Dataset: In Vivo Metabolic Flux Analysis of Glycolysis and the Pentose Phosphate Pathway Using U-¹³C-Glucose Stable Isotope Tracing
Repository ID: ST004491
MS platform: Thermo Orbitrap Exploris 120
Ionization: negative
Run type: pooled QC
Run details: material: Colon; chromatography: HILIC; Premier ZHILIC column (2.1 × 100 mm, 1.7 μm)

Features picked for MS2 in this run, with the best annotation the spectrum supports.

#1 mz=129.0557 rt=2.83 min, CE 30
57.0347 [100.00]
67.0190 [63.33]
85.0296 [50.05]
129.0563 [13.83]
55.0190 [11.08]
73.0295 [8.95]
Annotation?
Composition C6H9O3-; not identified further.
Peaks: 55.0190 C3H3O- loss of C3H6O2 | 57.0347 C3H5O- loss of C3H4O2 | 67.0190 C4H3O- loss of C2H6O2 | 73.0295 C3H5O2- loss of C3H4O | 85.0296 C4H5O2- loss of C2H4O | 129.0563 C6H9O3- (precursor)

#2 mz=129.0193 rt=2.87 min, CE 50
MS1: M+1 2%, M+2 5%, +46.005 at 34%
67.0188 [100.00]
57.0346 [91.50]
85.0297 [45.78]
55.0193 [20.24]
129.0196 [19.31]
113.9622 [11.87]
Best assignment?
Composition C5H5O4-; not identified further.
Peaks: 55.0193 C3H3O- loss of C2H2O3 | 57.0346 C3H5O- loss of C2O3 | 67.0188 C4H3O- loss of CH2O3 | 85.0297 C4H5O2- loss of CO2 | 129.0196 C5H5O4- (precursor)

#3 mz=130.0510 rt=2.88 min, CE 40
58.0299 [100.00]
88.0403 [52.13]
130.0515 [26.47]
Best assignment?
Composition C5H8NO3-; not identified further.
Peaks: 58.0299 C2H4NO- loss of C3H4O2 | 88.0403 C3H6NO2- loss of C2H2O | 130.0515 C5H8NO3- (precursor)

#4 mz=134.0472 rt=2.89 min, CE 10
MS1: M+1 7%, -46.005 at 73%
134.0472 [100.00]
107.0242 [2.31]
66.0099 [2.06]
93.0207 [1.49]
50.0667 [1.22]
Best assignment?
Composition C5H4N5-; not identified further.

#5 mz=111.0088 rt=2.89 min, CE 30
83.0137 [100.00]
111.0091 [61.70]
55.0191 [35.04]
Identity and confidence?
C5H3O3-; most likely C5H4O3 as [M-H]-. No structure assigned.
Possible structures for C5H4O3 [M-H]- (probability): 3-hydroxy-2H-pyran-2-one, O=c1occcc1O, p=0.07 | 2-hydroxyfuran-3-carbaldehyde, O=Cc1ccoc1O, p=0.06 | 5-hydroxyfuran-2-carbaldehyde, O=Cc1ccc(O)o1, p=0.06 | 3-hydroxyfuran-2-carbaldehyde, O=Cc1occc1O, p=0.04 | 5-hydroxycyclopent-3-ene-1,2-dione, O=C1C=CC(O)C1=O (in silico), p=0.04 | none of these, p=0.73
Peaks: 55.0191 C3H3O- loss of C2O2 | 83.0137 C4H3O2- loss of CO | 111.0091 C5H3O3- (precursor)
